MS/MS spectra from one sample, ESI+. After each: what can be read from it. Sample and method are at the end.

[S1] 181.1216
55.055 4 C4H7+ loss of C7H10O2
56.965 19
57.070 4 C4H9+ loss of C7H8O2
69.070 1
81.070 3 C6H9+ loss of C5H8O2
83.049 3 C5H7O+ loss of C6H10O
85.065 2 C5H9O+ loss of C6H8O
93.070 5 C7H9+ loss of C4H8O2
95.085 8 C7H11+ loss of C4H6O2
97.065 1
97.991 15
98.961 2
107.085 12 C8H11+ loss of C3H6O2
109.065 2 C7H9O+ loss of C4H8O
109.101 2 C8H13+ loss of C3H4O2
111.044 40 C6H7O2+ loss of C5H10
111.080 2 C7H11O+ loss of C4H6O
113.060 1
116.002 2
116.972 18
121.065 2 C8H9O+ loss of C3H8O
121.101 5 C9H13+ loss of C2H4O2
123.080 2 C8H11O+ loss of C3H6O
125.060 12 C7H9O2+ loss of C4H8
127.075 2 C7H11O2+ loss of C4H6
135.080 9 C9H11O+ loss of C2H6O
135.117 20 C10H15+ loss of CH2O2
137.132 1
139.075 3 C8H11O2+ loss of C3H6
139.988 11
145.101 11 C11H13+ loss of 2 H2O
153.127 3 C10H17O+ loss of CO
163.112 20 C11H15O+ loss of H2O
181.122 100 C11H17O2+ (precursor)
Interpretation: Composition C11H17O2+; not identified further. Observed at 327 s.

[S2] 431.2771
81.070 10 C6H9+
85.065 7 C5H9O+
95.085 12 C7H11+
99.044 45 C5H7O2+
101.060 13 C5H9O2+
109.065 9 C7H9O+
109.101 11 C8H13+
113.060 9 C6H9O2+
121.101 10 C9H13+
127.039 16 C6H7O3+
133.101 10 C10H13+
135.117 14 C10H15+
145.049 8 C6H9O4+
145.101 10 C11H13+
147.117 14 C11H15+
157.086 14 C8H13O3+
159.117 9 C12H15+
171.116 8 C13H15+
173.132 7 C13H17+
180.030 8
198.083 7
199.147 8 C15H19+
201.165 10
209.117 8 C12H17O3+
211.149 8 C16H19+
215.180 9 C16H23+
238.115 15
239.180 61 C18H23+ loss of C8H16O5
253.196 46 C19H25+ loss of C7H14O5
257.190 100 C18H25O+ loss of C8H14O4
269.226 13 C20H29+ loss of C6H10O5
271.205 72 C19H27O+ loss of C7H12O4
346.191 7
367.267 9
413.268 42 C26H37O4+ loss of H2O
431.281 10 C26H39O5+ (precursor)
Interpretation: Best ion formula, uncertain: C26H39O5+. Observed at 325 s.

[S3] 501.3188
95.086 30 C7H11+
97.065 14 C6H9O+
107.086 32 C8H11+
109.101 18 C8H13+
119.086 38 C9H11+
121.101 40 C9H13+
128.071 33
133.101 15 C10H13+
135.117 33 C10H15+
145.101 16 C11H13+
147.116 26 C11H15+
149.097 13 C10H13O+
159.117 67 C12H15+
161.132 58 C12H17+
171.117 68 C13H15+
173.133 100 C13H17+
175.149 61 C13H19+
185.132 30 C14H17+
187.148 97 C14H19+
189.164 17 C14H21+
191.144 15 C13H19O+
199.149 13 C15H19+
201.163 37 C15H21+
203.143 25 C14H19O+
205.159 32 C14H21O+
213.163 15 C16H21+
219.138 44 C14H19O2+
219.174 30 C15H23O+
221.153 29 C14H21O2+
231.138 47 C15H19O2+
233.154 47 C15H21O2+
235.170 14 C15H23O2+
339.232 16 C23H31O2+ loss of C7H14O4
391.299 69 C28H39O+ loss of C2H6O5
409.310 53 C28H41O2+ loss of C2H4O4
437.306 28 C29H41O3+ loss of CH2O2 + H2O
Interpretation: Composition C30H45O6+; not identified further. Class: Prenol lipids. Observed at 317 s.

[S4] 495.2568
81.070 3
83.049 69 C5H7O+
85.028 100 C4H5O2+
101.023 4 C4H5O3+
101.060 4 C5H9O2+
155.011 5
161.096 3
171.066 4 C8H11O4+
175.112 20 C12H15O+
201.076 7 C9H13O5+
203.107 18 C13H15O2+
221.117 92 C13H17O3+
305.877 4
347.222 5 C21H31O4+ loss of C5H8O5
395.242 22 C22H35O6+ loss of C4H4O3
473.798 4
495.260 6 C26H39O9+ (precursor)
Interpretation: Precursor ion composition C26H39O9+; no structure assigned. Observed at 349 s.

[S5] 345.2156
146.060 16 C9H8NO+ loss of C11H21NO2
147.055 25 C8H7N2O+ loss of C12H22O2
205.060 10 C10H9N2O3+ loss of C10H20
206.069 18 C10H10N2O3+•
207.076 8 C10H11N2O3+ loss of C10H18
216.066 5 C12H10NO3+ loss of C8H19N
219.076 15 C11H11N2O3+ loss of C9H18
284.200 34 C19H26NO+ loss of CH3NO2
285.196 100 C18H25N2O+ loss of C2H4O2
345.217 65 C20H29N2O3+ (precursor)
Interpretation: Ion C20H29N2O3+, likely [M+H]+ of C20H28N2O3; structure open. Observed at 341 s.

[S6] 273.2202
81.070 8 C6H9+ loss of C13H20O
93.070 4 C7H9+ loss of C12H20O
95.085 7 C7H11+ loss of C12H18O
107.086 3
109.101 7 C8H13+ loss of C11H16O
113.071 9
119.086 26 C9H11+ loss of C10H18O
121.101 4
123.117 10 C9H15+ loss of C10H14O
133.101 9 C10H13+ loss of C9H16O
145.101 13 C11H13+ loss of C8H16O
147.117 4 C11H15+ loss of C8H14O
149.133 9 C11H17+ loss of C8H12O
159.117 29 C12H15+ loss of C7H14O
161.132 8 C12H17+ loss of C7H12O
167.143 9 C11H19O+ loss of C8H10
173.133 5 C13H17+ loss of C6H12O
175.148 100 C13H19+ loss of C6H10O
177.127 4 C12H17O+ loss of C7H12
185.132 4
199.148 4 C15H19+ loss of C4H10O
213.164 6 C16H21+ loss of C3H8O
217.159 3
231.174 35 C16H23O+ loss of C3H6
255.211 19 C19H27+ loss of H2O
273.221 39 C19H29O+ (precursor)
Interpretation: Composition C19H29O+; not identified further. Observed at 315 s.

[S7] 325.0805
86.096 32
91.054 15 C7H7+
233.165 15
249.066 7 C15H9N2O2+ loss of C2H4O3
265.061 25 C15H9N2O3+ loss of C2H4O2
279.076 25 C16H11N2O3+ loss of CH2O2
293.055 29 C16H9N2O4+ loss of CH4O
307.071 100 C17H11N2O4+ loss of H2O
Interpretation: Ion C17H13N2O5+, likely [M+H]+ of C17H12N2O5; structure open. Observed at 312 s.

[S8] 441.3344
57.070 6 C4H9+
69.070 4 C5H9+
71.086 5 C5H11+
81.070 14 C6H9+
89.060 4
95.086 30 C7H11+
107.085 14 C8H11+
109.101 16 C8H13+
119.086 14 C9H11+
121.101 22 C9H13+
133.101 4 C10H13+
135.117 5 C10H15+
139.001 4
147.117 12 C11H15+
149.132 7 C11H17+
159.117 5 C12H15+
161.132 15 C12H17+
163.148 5 C12H19+
173.132 17 C13H17+
175.148 15 C13H19+
177.164 20 C13H21+
187.148 48 C14H19+
189.163 18 C14H21+
199.148 4 C15H19+
201.164 26 C15H21+
203.179 17 C15H23+
213.165 4
219.138 14 C14H19O2+
233.153 100 C15H21O2+
245.153 5 C16H21O2+ loss of C13H24O
247.169 14 C16H23O2+ loss of C13H22O
299.257 33 C18H35O3+ loss of C11H10
300.261 16
327.233 5
395.329 4
423.324 5 C29H43O2+ loss of H2O
Interpretation: Composition C29H45O3+; not identified further. Observed at 384 s.

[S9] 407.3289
81.070 17 C6H9+
95.085 38 C7H11+
105.070 14 C8H9+
107.085 23 C8H11+
109.101 30 C8H13+
119.085 22 C9H11+
121.101 31 C9H13+
123.117 17 C9H15+
125.096 16 C8H13O+
133.101 23 C10H13+
135.117 25 C10H15+
145.101 25 C11H13+
147.117 12 C11H15+
149.132 23 C11H17+
159.117 13 C12H15+
161.132 14 C12H17+
163.148 27 C12H19+
173.133 35 C13H17+
175.148 22 C13H19+
177.163 19 C13H21+
185.132 6 C14H17+
187.148 100 C14H19+
189.163 30 C14H21+
191.143 13 C13H19O+
199.147 22 C15H19+
201.163 23 C15H21+
203.179 14 C15H23+
212.118 6
213.164 55 C16H21+ loss of C13H22O
215.179 44 C16H23+ loss of C13H20O
241.195 18 C18H25+ loss of C11H18O
243.211 10 C18H27+ loss of C11H16O
255.211 17 C19H27+ loss of C10H16O
267.210 12 C20H27+ loss of C9H16O
389.318 21
407.330 61 C29H43O+ (precursor)
Interpretation: Composition C29H43O+; not identified further. Class: Prenol lipids. Observed at 353 s.

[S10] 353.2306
95.086 4
111.080 3
121.065 3
135.081 4
137.096 4 C9H13O+
149.132 7 C11H17+
167.143 100 C11H19O+ loss of C9H14O4
199.039 13
217.050 27
243.210 4
253.194 7 C19H25+ loss of CH8O5
271.205 22 C19H27O+ loss of CH6O4
289.216 80 C19H29O2+ loss of CH2O2 + H2O
299.201 4 C20H27O2+ loss of 3 H2O
307.226 3
317.210 3
335.222 10 C20H31O4+ loss of H2O
353.230 5 C20H33O5+ (precursor)
Interpretation: Composition C20H33O5+; not identified further. Observed at 326 s.

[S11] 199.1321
55.055 4 C4H7+ loss of C7H12O3
57.070 7 C4H9+ loss of C7H10O3
74.096 14
81.070 4
83.049 4
85.065 6 C5H9O+ loss of C6H10O2
88.968 5
93.070 6 C7H9+ loss of C4H10O3
95.085 11 C7H11+ loss of C4H8O3
97.008 4
100.075 4
106.992 19
107.085 12 C8H11+ loss of C3H8O3
111.044 100 C6H7O2+ loss of C5H12O
115.964 17
117.960 14
125.002 38
125.060 21 C7H9O2+ loss of C4H10O
127.076 4 C7H11O2+ loss of C4H8O
128.951 35
133.975 4
135.080 13 C9H11O+ loss of C2H8O2
135.117 27 C10H15+ loss of CH2O2 + H2O
135.945 10
139.075 5 C8H11O2+ loss of C3H8O
145.101 22 C11H13+ loss of 3 H2O
146.961 17
153.127 8 C10H17O+ loss of CH2O2
153.956 5
158.003 33
158.154 7
158.961 13
163.112 33 C11H15O+ loss of 2 H2O
176.013 11
176.972 4
181.122 42 C11H17O2+ loss of H2O
Interpretation: Ion C11H19O3+, likely [M+H]+ of C11H18O3; structure open. Observed at 327 s.

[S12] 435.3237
50.003 6
54.957 9
59.071 9
76.031 11 C6H4+•
80.115 8
95.086 38 C7H11+
107.086 34 C8H11+
109.101 15 C8H13+
115.086 17
119.086 17 C9H11+
121.101 23 C9H13+
133.101 41 C10H13+
135.117 15 C10H15+
137.068 13
145.101 19 C11H13+
159.117 45 C12H15+
160.146 10
161.133 13 C12H17+
168.861 9
171.796 10
173.134 32
175.148 22 C13H19+
187.148 20 C14H19+
189.165 15 C14H21+
199.148 40 C15H19+
201.163 100 C15H21+
213.164 40 C16H21+
215.179 13 C16H23+
285.761 9
379.175 41
389.320 46 C29H41+ loss of CH2O2
435.323 75 C30H43O2+ (precursor)
Interpretation: Composition C30H43O2+; not identified further. Observed at 354 s.
Possible structures (probability): Gypsogenin, CC1(C)CCC2(C(=O)O)CCC3(C)C(=CCC4C5(C)CCC(O)C(C)(C=O)C5CCC43C)C2C1 as [M+H-2H2O]+, p=17%; CC(=CC=CC(C)C1CCC2(C)C3CCC4C(C)(C)C(=O)CCC45CC35CCC12C)C(=O)O as [M+H-H2O]+, p=9%; Wilforlide B, CC12CC(OC1=O)C1(C)CCC3(C)C(=CCC4C5(C)CCC(=O)C(C)(C)C5CCC43C)C1C2 as [M+H-H2O]+, p=6%; C=C(C)C1CCC2(C(=O)O)CCC3(C)C(CCC4C5(C)C(C=O)=CC(C)(C)C5CCC43C)C12 as [M+H-H2O]+, p=4%; none of these, p=64%

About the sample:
Organism or sample type: Equus quagga boehmi
MS platform: Q Exactive
Material: feces
Extract: 50% methanol
Method: LC-MS/MS, Q Exactive, DDA
Project: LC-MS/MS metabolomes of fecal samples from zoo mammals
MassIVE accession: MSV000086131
